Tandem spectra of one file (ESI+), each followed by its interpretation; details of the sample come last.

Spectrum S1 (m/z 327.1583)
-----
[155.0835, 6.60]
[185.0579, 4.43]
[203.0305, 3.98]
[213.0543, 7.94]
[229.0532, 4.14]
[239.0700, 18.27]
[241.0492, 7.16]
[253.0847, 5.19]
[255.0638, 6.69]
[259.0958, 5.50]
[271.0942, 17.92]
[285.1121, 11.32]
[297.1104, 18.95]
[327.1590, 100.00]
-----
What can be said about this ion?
C20H23O4+; most likely C20H22O4 as [M+H]+. No structure assigned. Eluted at 480 s.
Possible structures for C20H22O4 [M+H]+ (probability): Dentatin, C=CC(C)(C)c1c2c(c(OC)c3ccc(=O)oc13)C=CC(C)(C)O2, p=29%; C=CC(C)(C)c1c(OC)c2c(c3ccc(=O)oc13)OC(C)(C)C=C2, p=17%; other, p=54%
Assigned peaks: 185.0579 = C12H9O2+; 213.0543 = C13H9O3+; 239.0700 = C15H11O3+ (loss of C5H12O); 241.0492 = C14H9O4+ (loss of C6H14); 253.0847 = C16H13O3+ (loss of C4H10O); 255.0638 = C15H11O4+ (loss of C5H12); 259.0958 = C15H15O4+ (loss of C5H8); 271.0942 = C16H15O4+ (loss of C4H8); 285.1121 = C17H17O4+ (loss of C3H6); 297.1104 = C18H17O4+ (loss of C2H6); 327.1590 = precursor

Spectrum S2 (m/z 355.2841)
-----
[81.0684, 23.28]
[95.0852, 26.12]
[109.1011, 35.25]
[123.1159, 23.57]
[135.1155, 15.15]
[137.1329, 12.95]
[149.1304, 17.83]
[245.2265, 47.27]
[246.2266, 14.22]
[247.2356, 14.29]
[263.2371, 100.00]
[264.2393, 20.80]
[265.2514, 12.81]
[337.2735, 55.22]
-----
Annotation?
Level 3: C21H38O4 | [M+H]+ | MG 18:2 or isomer. Compound class: monoacylglycerol. Eluted at 437 s.
Assigned peaks: 81.0684 = C6H9+; 95.0852 = C7H11+; 109.1011 = C8H13+; 123.1159 = C9H15+; 135.1155 = C10H15+; 245.2265 = C18H29+; 263.2371 = C18H31O+ (loss of C3H8O3); 265.2514 = C18H33O+ (loss of C3H6O3); 337.2735 = C21H37O3+ (loss of H2O)

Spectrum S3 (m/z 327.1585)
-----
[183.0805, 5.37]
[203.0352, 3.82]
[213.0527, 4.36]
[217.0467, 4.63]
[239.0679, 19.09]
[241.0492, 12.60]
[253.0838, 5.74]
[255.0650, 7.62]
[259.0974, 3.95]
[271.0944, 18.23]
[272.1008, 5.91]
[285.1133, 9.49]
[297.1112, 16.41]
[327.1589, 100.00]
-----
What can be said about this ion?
C20H23O4+; most likely C20H22O4 as [M+H]+. No structure assigned. Eluted at 445 s.
Possible structures for C20H22O4 [M+H]+ (probability): Dentatin, C=CC(C)(C)c1c2c(c(OC)c3ccc(=O)oc13)C=CC(C)(C)O2, p=29%; C=CC(C)(C)c1c(OC)c2c(c3ccc(=O)oc13)OC(C)(C)C=C2, p=17%; other, p=54%
Assigned peaks: 183.0805 = C13H11O+; 213.0527 = C13H9O3+; 239.0679 = C15H11O3+ (loss of C5H12O); 241.0492 = C14H9O4+ (loss of C6H14); 253.0838 = C16H13O3+ (loss of C4H10O); 255.0650 = C15H11O4+ (loss of C5H12); 271.0944 = C16H15O4+ (loss of C4H8); 297.1112 = C18H17O4+ (loss of C2H6); 327.1589 = precursor

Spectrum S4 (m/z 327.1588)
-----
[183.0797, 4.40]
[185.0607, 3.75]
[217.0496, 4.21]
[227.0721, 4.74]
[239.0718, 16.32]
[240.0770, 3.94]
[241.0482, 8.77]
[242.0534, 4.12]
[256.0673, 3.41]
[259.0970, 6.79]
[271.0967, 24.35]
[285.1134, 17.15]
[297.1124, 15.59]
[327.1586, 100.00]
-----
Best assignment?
C20H23O4+; most likely C20H22O4 as [M+H]+. No structure assigned. Eluted at 479 s.
Possible structures for C20H22O4 [M+H]+ (probability): Dentatin, C=CC(C)(C)c1c2c(c(OC)c3ccc(=O)oc13)C=CC(C)(C)O2, p=29%; C=CC(C)(C)c1c(OC)c2c(c3ccc(=O)oc13)OC(C)(C)C=C2, p=17%; other, p=54%
Assigned peaks: 183.0797 = C13H11O+; 217.0496 = C12H9O4+; 241.0482 = C14H9O4+ (loss of C6H14); 271.0967 = C16H15O4+ (loss of C4H8); 297.1124 = C18H17O4+ (loss of C2H6); 327.1586 = precursor

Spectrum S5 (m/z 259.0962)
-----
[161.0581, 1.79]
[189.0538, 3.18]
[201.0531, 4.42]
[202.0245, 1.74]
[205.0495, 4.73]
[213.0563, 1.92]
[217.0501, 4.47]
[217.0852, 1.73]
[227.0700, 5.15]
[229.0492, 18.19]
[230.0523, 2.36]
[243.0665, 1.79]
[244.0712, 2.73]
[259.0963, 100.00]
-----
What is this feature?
The ion is C15H15O4+. Class: Coumarins and derivatives. Eluted at 446 s.
Assigned peaks: 161.0581 = C10H9O2+ (loss of C5H6O2); 189.0538 = C11H9O3+ (loss of C4H6O); 201.0531 = C12H9O3+ (loss of C3H6O); 205.0495 = C11H9O4+ (loss of C4H6); 217.0852 = C13H13O3+ (loss of C2H2O); 227.0700 = C14H11O3+ (loss of CH4O); 229.0492 = C13H9O4+ (loss of C2H6); 244.0712 = C14H12O4+•; 259.0963 = precursor

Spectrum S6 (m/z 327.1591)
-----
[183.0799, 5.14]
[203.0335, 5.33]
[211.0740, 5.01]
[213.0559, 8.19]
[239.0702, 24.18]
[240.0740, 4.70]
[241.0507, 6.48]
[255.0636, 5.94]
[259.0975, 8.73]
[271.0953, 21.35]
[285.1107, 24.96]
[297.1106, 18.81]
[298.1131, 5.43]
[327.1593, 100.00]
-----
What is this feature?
C20H23O4+; most likely C20H22O4 as [M+H]+. No structure assigned. Eluted at 446 s.
Possible structures for C20H22O4 [M+H]+ (probability): Dentatin, C=CC(C)(C)c1c2c(c(OC)c3ccc(=O)oc13)C=CC(C)(C)O2, p=29%; C=CC(C)(C)c1c(OC)c2c(c3ccc(=O)oc13)OC(C)(C)C=C2, p=17%; other, p=54%
Assigned peaks: 183.0799 = C13H11O+; 203.0335 = C11H7O4+; 211.0740 = C14H11O2+; 239.0702 = C15H11O3+ (loss of C5H12O); 255.0636 = C15H11O4+ (loss of C5H12); 271.0953 = C16H15O4+ (loss of C4H8); 285.1107 = C17H17O4+ (loss of C3H6); 297.1106 = C18H17O4+ (loss of C2H6); 327.1593 = precursor

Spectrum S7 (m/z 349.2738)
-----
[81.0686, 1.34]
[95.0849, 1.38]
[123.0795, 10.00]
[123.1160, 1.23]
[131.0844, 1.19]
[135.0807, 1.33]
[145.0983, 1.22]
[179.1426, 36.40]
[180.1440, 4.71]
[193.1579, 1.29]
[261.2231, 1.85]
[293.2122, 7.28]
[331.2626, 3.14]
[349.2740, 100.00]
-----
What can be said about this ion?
The ion is C22H37O3+. Eluted at 491 s.
Assigned peaks: 123.0795 = C8H11O+; 179.1426 = C12H19O+; 331.2626 = C22H35O2+ (loss of H2O); 349.2740 = precursor

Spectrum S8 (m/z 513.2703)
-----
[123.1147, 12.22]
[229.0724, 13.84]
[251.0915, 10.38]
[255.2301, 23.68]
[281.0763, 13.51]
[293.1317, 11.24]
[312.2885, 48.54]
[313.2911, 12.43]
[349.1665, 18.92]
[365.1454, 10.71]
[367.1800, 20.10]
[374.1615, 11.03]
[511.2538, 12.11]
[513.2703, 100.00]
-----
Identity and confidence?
Unassigned. Eluted at 449 s.

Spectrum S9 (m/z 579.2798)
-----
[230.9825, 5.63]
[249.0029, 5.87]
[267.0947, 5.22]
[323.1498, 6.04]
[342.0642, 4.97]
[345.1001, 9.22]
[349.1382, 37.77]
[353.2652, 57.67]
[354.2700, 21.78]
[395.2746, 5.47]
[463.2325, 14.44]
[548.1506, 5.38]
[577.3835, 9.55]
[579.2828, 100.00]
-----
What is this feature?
Unassigned. Eluted at 435 s.

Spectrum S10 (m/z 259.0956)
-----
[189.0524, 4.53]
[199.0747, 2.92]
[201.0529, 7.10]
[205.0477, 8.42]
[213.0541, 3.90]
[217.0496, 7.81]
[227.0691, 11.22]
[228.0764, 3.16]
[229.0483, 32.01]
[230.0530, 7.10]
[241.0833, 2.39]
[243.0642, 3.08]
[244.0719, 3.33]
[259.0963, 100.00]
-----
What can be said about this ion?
The ion is C15H15O4+. Class: Coumarins and derivatives. Eluted at 411 s.
Assigned peaks: 189.0524 = C11H9O3+ (loss of C4H6O); 199.0747 = C13H11O2+ (loss of C2H4O2); 201.0529 = C12H9O3+ (loss of C3H6O); 205.0477 = C11H9O4+ (loss of C4H6); 213.0541 = C13H9O3+ (loss of C2H6O); 217.0496 = C12H9O4+ (loss of C3H6); 227.0691 = C14H11O3+ (loss of CH4O); 229.0483 = C13H9O4+ (loss of C2H6); 241.0833 = C15H13O3+ (loss of H2O); 243.0642 = C14H11O4+ (loss of CH4); 244.0719 = C14H12O4+•; 259.0963 = precursor

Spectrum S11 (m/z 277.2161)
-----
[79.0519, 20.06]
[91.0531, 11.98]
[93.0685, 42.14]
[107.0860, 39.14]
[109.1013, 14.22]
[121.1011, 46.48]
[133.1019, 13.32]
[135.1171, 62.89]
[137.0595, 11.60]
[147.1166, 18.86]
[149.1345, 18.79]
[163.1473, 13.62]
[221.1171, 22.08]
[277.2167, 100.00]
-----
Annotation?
The ion is C18H29O2+. Eluted at 405 s.
Assigned peaks: 91.0531 = C7H7+; 93.0685 = C7H9+; 107.0860 = C8H11+; 109.1013 = C8H13+; 121.1011 = C9H13+; 135.1171 = C10H15+; 137.0595 = C8H9O2+; 147.1166 = C11H15+; 163.1473 = C12H19+; 277.2167 = precursor

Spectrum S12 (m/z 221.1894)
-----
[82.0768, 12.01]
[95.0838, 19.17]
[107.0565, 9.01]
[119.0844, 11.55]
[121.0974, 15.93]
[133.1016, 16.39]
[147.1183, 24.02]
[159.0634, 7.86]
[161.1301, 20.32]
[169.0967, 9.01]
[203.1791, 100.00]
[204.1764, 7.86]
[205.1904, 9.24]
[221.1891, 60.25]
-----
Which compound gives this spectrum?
The ion is C15H25O+. Eluted at 462 s.
Assigned peaks: 119.0844 = C9H11+; 203.1791 = C15H23+ (loss of H2O); 221.1891 = precursor

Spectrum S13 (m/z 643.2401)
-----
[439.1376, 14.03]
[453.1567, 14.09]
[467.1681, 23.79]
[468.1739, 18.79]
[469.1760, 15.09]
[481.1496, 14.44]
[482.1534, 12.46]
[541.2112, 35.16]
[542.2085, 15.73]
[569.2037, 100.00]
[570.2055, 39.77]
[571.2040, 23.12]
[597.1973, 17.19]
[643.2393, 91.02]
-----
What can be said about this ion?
Unknown. Eluted at 448 s.

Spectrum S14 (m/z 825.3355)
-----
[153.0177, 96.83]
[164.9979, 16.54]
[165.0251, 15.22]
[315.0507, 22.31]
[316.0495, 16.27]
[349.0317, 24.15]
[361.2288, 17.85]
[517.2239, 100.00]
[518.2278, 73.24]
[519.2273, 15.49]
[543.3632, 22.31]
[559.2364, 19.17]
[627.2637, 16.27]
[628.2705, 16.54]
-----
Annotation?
Unknown. Eluted at 456 s.

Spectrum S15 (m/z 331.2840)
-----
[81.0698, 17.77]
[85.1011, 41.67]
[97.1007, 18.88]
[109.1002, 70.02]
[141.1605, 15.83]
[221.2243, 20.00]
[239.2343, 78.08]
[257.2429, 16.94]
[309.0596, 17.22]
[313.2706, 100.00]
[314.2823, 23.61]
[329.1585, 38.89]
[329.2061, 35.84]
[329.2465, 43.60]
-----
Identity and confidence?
The ion is C19H39O4+. Eluted at 423 s.
Assigned peaks: 81.0698 = C6H9+; 85.1011 = C6H13+; 97.1007 = C7H13+; 109.1002 = C8H13+; 221.2243 = C16H29+; 239.2343 = C16H31O+ (loss of C3H8O3); 313.2706 = C19H37O3+ (loss of H2O)

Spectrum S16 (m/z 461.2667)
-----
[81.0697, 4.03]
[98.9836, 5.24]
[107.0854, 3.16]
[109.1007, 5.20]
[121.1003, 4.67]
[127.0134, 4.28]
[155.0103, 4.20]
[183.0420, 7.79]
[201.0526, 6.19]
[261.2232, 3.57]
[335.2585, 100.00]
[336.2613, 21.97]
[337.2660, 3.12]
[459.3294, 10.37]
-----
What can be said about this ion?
C23H42O7P+; most likely C23H41O7P as [M+H]+. No structure assigned. Class: Glycerophospholipids. Eluted at 446 s.
Possible structures for C23H41O7P [M+H]+ (probability): CCC=CCC=CCC=CCCCCCCCC(=O)OCC(O)COP(=O)(O)OCC, p=44%; CCC=CCC=CCC=CCCCCCCCC(=O)OC(CO)COP(=O)(O)OCC (in silico), p=4%; other, p=52%
Assigned peaks: 81.0697 = C6H9+; 98.9836 = H4O4P+; 109.1007 = C8H13+; 121.1003 = C9H13+; 155.0103 = C3H8O5P+; 183.0420 = C12H7O2+; 201.0526 = C12H9O3+; 335.2585 = C21H35O3+

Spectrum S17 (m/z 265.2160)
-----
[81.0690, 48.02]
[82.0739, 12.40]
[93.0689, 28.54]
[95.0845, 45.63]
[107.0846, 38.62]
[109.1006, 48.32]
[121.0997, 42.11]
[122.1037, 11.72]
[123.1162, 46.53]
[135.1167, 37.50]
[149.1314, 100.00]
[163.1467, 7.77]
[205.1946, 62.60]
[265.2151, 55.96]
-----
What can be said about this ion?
The ion is C17H29O2+. Eluted at 429 s.
Assigned peaks: 81.0690 = C6H9+; 93.0689 = C7H9+; 95.0845 = C7H11+; 107.0846 = C8H11+; 109.1006 = C8H13+; 121.0997 = C9H13+; 123.1162 = C9H15+; 135.1167 = C10H15+; 149.1314 = C11H17+; 163.1467 = C12H19+; 205.1946 = C15H25+ (loss of C2H4O2); 265.2151 = precursor

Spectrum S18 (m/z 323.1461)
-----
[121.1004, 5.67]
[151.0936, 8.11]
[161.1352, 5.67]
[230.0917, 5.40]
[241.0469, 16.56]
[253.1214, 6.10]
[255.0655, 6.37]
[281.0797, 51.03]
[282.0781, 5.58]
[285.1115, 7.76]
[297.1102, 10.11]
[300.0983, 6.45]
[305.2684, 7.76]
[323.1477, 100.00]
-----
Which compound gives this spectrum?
No annotation. Eluted at 433 s.

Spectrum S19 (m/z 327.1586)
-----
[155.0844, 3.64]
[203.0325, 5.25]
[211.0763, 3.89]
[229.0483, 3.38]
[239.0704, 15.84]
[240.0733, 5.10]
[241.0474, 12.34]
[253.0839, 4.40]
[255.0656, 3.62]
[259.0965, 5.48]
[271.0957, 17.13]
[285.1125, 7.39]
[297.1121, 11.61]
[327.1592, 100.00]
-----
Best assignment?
C20H23O4+; most likely C20H22O4 as [M+H]+. No structure assigned. Eluted at 438 s.
Possible structures for C20H22O4 [M+H]+ (probability): Dentatin, C=CC(C)(C)c1c2c(c(OC)c3ccc(=O)oc13)C=CC(C)(C)O2, p=29%; C=CC(C)(C)c1c(OC)c2c(c3ccc(=O)oc13)OC(C)(C)C=C2, p=17%; other, p=54%
Assigned peaks: 155.0844 = C12H11+; 203.0325 = C11H7O4+; 229.0483 = C13H9O4+ (loss of C7H14); 239.0704 = C15H11O3+ (loss of C5H12O); 241.0474 = C14H9O4+ (loss of C6H14); 253.0839 = C16H13O3+ (loss of C4H10O); 255.0656 = C15H11O4+ (loss of C5H12); 259.0965 = C15H15O4+ (loss of C5H8); 271.0957 = C16H15O4+ (loss of C4H8); 285.1125 = C17H17O4+ (loss of C3H6); 297.1121 = C18H17O4+ (loss of C2H6); 327.1592 = precursor

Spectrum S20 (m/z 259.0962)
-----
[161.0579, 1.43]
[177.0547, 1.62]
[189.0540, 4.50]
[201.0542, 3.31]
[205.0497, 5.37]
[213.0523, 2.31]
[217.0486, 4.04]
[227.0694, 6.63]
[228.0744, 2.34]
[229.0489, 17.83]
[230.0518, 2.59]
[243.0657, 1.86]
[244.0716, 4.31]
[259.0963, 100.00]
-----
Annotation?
The ion is C15H15O4+. Class: Coumarins and derivatives. Eluted at 478 s.
Assigned peaks: 161.0579 = C10H9O2+ (loss of C5H6O2); 177.0547 = C10H9O3+ (loss of C5H6O); 189.0540 = C11H9O3+ (loss of C4H6O); 201.0542 = C12H9O3+ (loss of C3H6O); 205.0497 = C11H9O4+ (loss of C4H6); 213.0523 = C13H9O3+ (loss of C2H6O); 217.0486 = C12H9O4+ (loss of C3H6); 227.0694 = C14H11O3+ (loss of CH4O); 229.0489 = C13H9O4+ (loss of C2H6); 244.0716 = C14H12O4+•; 259.0963 = precursor

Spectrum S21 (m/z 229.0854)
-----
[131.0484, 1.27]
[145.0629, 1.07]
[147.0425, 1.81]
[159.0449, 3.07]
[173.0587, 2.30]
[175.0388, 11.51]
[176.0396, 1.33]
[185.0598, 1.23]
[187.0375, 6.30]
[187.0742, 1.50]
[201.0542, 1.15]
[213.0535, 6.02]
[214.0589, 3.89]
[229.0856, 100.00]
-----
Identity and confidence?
The ion is C14H13O3+. Class: Coumarins and derivatives. Eluted at 455 s.
Assigned peaks: 131.0484 = C9H7O+ (loss of C5H6O2); 147.0425 = C9H7O2+ (loss of C5H6O); 173.0587 = C11H9O2+ (loss of C3H4O); 175.0388 = C10H7O3+ (loss of C4H6); 185.0598 = C12H9O2+ (loss of C2H4O); 187.0375 = C11H7O3+ (loss of C3H6); 187.0742 = C12H11O2+ (loss of C2H2O); 201.0542 = C12H9O3+ (loss of C2H4); 213.0535 = C13H9O3+ (loss of CH4); 229.0856 = precursor

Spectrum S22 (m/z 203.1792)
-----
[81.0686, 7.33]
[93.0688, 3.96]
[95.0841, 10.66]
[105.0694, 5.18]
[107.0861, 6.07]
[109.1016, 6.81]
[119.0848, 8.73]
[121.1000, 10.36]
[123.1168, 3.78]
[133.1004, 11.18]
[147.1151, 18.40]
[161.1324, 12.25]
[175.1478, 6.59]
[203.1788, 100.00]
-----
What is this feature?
The ion is C15H23+. Eluted at 459 s.
Assigned peaks: 81.0686 = C6H9+; 93.0688 = C7H9+; 95.0841 = C7H11+; 105.0694 = C8H9+ (loss of C7H14); 109.1016 = C8H13+ (loss of C7H10); 119.0848 = C9H11+ (loss of C6H12); 121.1000 = C9H13+ (loss of C6H10); 123.1168 = C9H15+ (loss of C6H8); 133.1004 = C10H13+ (loss of C5H10); 147.1151 = C11H15+ (loss of C4H8); 161.1324 = C12H17+ (loss of C3H6); 175.1478 = C13H19+ (loss of C2H4); 203.1788 = precursor

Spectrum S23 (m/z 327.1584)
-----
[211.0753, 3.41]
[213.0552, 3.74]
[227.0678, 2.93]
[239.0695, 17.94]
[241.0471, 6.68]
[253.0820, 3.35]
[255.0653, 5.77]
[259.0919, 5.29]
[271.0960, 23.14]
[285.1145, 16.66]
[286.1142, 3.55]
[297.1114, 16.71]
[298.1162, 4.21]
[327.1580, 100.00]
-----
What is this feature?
C20H23O4+; most likely C20H22O4 as [M+H]+. No structure assigned. Eluted at 443 s.
Possible structures for C20H22O4 [M+H]+ (probability): Dentatin, C=CC(C)(C)c1c2c(c(OC)c3ccc(=O)oc13)C=CC(C)(C)O2, p=29%; C=CC(C)(C)c1c(OC)c2c(c3ccc(=O)oc13)OC(C)(C)C=C2, p=17%; other, p=54%
Assigned peaks: 211.0753 = C14H11O2+; 227.0678 = C14H11O3+; 239.0695 = C15H11O3+ (loss of C5H12O); 241.0471 = C14H9O4+ (loss of C6H14); 255.0653 = C15H11O4+ (loss of C5H12); 271.0960 = C16H15O4+ (loss of C4H8); 297.1114 = C18H17O4+ (loss of C2H6); 327.1580 = precursor

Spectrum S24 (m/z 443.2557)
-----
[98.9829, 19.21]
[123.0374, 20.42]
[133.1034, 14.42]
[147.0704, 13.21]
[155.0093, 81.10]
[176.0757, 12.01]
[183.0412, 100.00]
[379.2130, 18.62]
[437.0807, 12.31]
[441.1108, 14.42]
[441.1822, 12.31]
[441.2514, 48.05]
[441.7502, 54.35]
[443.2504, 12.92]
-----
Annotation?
No annotation. Eluted at 448 s.

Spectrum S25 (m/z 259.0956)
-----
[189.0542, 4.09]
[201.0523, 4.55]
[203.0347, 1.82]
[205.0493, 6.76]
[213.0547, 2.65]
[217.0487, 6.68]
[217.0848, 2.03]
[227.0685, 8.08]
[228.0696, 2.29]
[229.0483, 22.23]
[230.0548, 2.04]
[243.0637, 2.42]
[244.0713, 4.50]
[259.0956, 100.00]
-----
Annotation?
The ion is C15H15O4+. Class: Coumarins and derivatives. Eluted at 412 s.
Assigned peaks: 189.0542 = C11H9O3+ (loss of C4H6O); 201.0523 = C12H9O3+ (loss of C3H6O); 205.0493 = C11H9O4+ (loss of C4H6); 213.0547 = C13H9O3+ (loss of C2H6O); 217.0487 = C12H9O4+ (loss of C3H6); 217.0848 = C13H13O3+ (loss of C2H2O); 227.0685 = C14H11O3+ (loss of CH4O); 229.0483 = C13H9O4+ (loss of C2H6); 243.0637 = C14H11O4+ (loss of CH4); 244.0713 = C14H12O4+•; 259.0956 = precursor

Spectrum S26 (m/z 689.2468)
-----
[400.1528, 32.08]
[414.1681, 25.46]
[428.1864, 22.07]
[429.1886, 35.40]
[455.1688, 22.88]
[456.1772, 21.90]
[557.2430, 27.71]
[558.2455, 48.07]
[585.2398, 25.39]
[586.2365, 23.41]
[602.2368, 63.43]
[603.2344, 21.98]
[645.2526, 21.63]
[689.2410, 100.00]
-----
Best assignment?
Formula only (level 4): C38H38N2O9, [M+Na]+. Eluted at 468 s.
Assigned peaks: 400.1528 = C25H22NO4+; 557.2430 = C36H33N2O4+; 558.2455 = C33H36NO7+; 645.2526 = C37H38N2NaO7+ (loss of CO2); 689.2410 = precursor

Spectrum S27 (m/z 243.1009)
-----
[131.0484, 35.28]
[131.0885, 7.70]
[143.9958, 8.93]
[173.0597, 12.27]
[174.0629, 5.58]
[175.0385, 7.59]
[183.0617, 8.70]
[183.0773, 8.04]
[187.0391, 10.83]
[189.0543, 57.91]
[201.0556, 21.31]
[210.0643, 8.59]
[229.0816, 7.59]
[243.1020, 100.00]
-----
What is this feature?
The ion is C15H15O3+. Class: Coumarins and derivatives. Eluted at 420 s.
Possible structures for C15H16O4 [M+H-H2O]+ (probability): Auraptenol, C=C(C)C(O)Cc1c(OC)ccc2ccc(=O)oc12, p=13%; Micromarin F, COc1ccc2ccc(=O)oc2c1CC=C(C)CO, p=9%; other, p=78%
Assigned peaks: 131.0484 = C9H7O+; 173.0597 = C11H9O2+ (loss of C4H6O); 175.0385 = C10H7O3+ (loss of C5H8); 187.0391 = C11H7O3+ (loss of C4H8); 189.0543 = C11H9O3+ (loss of C4H6); 243.1020 = precursor

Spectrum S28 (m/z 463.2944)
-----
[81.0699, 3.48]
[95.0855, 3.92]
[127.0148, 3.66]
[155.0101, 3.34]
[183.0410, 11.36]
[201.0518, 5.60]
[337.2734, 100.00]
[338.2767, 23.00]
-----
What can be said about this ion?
No annotation. Eluted at 483 s.

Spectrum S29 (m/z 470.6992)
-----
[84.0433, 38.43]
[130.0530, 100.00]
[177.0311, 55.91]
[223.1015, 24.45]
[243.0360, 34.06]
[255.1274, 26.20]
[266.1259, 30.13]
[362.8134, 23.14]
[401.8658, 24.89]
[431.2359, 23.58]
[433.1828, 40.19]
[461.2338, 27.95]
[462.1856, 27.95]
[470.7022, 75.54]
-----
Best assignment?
Unknown. Eluted at 459 s.

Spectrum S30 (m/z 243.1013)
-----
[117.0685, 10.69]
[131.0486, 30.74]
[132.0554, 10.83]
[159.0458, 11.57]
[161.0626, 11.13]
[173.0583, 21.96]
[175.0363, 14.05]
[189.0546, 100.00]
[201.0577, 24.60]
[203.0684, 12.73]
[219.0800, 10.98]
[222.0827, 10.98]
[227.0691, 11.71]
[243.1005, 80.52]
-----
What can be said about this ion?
The ion is C15H15O3+. Class: Coumarins and derivatives. Eluted at 434 s.
Possible structures (probability): Auraptenol, C=C(C)C(O)Cc1c(OC)ccc2ccc(=O)oc12 as [M+H-H2O]+, p=21%; 8-(2,3-dihydroxypentyl)-7-methoxychromen-2-one, CCC(O)C(O)Cc1c(OC)ccc2ccc(=O)oc12 as [M+H-2H2O]+, p=4%; other, p=75%
Assigned peaks: 117.0685 = C9H9+; 131.0486 = C9H7O+; 132.0554 = C9H8O+•; 173.0583 = C11H9O2+ (loss of C4H6O); 189.0546 = C11H9O3+ (loss of C4H6); 203.0684 = C12H11O3+ (loss of C3H4); 227.0691 = C14H11O3+ (loss of CH4); 243.1005 = precursor

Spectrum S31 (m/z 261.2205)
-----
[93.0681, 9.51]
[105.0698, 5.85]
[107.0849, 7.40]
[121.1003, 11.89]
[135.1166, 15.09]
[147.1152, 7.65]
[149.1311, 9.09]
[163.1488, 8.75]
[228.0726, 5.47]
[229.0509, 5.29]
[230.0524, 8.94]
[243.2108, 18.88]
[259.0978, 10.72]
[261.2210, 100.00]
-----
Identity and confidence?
The ion is C18H29O+. May be an in-source fragment. Eluted at 408 s.
Assigned peaks: 105.0698 = C8H9+; 107.0849 = C8H11+; 121.1003 = C9H13+; 135.1166 = C10H15+; 147.1152 = C11H15+; 149.1311 = C11H17+; 243.2108 = C18H27+ (loss of H2O); 261.2210 = precursor

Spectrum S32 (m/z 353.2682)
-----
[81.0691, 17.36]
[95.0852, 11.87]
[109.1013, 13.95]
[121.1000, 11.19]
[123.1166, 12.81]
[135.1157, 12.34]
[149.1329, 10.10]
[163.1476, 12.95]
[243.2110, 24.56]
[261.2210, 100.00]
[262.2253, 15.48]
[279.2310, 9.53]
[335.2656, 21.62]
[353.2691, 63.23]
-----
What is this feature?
The ion is C21H37O4+. Class: Fatty Acyls. Eluted at 410 s.
Assigned peaks: 81.0691 = C6H9+; 95.0852 = C7H11+; 109.1013 = C8H13+; 121.1000 = C9H13+; 123.1166 = C9H15+; 135.1157 = C10H15+; 163.1476 = C12H19+; 243.2110 = C18H27+; 261.2210 = C18H29O+ (loss of C3H8O3); 279.2310 = C18H31O2+ (loss of C3H6O2); 353.2691 = precursor

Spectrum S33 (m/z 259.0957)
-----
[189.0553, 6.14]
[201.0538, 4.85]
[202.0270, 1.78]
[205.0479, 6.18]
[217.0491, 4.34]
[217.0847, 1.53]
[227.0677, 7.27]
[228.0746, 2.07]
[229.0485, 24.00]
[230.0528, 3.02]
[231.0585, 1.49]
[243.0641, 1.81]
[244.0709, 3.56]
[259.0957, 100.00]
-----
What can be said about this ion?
The ion is C15H15O4+. Class: Coumarins and derivatives. Eluted at 479 s.
Assigned peaks: 201.0538 = C12H9O3+ (loss of C3H6O); 205.0479 = C11H9O4+ (loss of C4H6); 217.0491 = C12H9O4+ (loss of C3H6); 217.0847 = C13H13O3+ (loss of C2H2O); 227.0677 = C14H11O3+ (loss of CH4O); 229.0485 = C13H9O4+ (loss of C2H6); 243.0641 = C14H11O4+ (loss of CH4); 244.0709 = C14H12O4+•; 259.0957 = precursor

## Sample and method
Source: Citrus sinensis
Instrument: maXis 4G
Preparation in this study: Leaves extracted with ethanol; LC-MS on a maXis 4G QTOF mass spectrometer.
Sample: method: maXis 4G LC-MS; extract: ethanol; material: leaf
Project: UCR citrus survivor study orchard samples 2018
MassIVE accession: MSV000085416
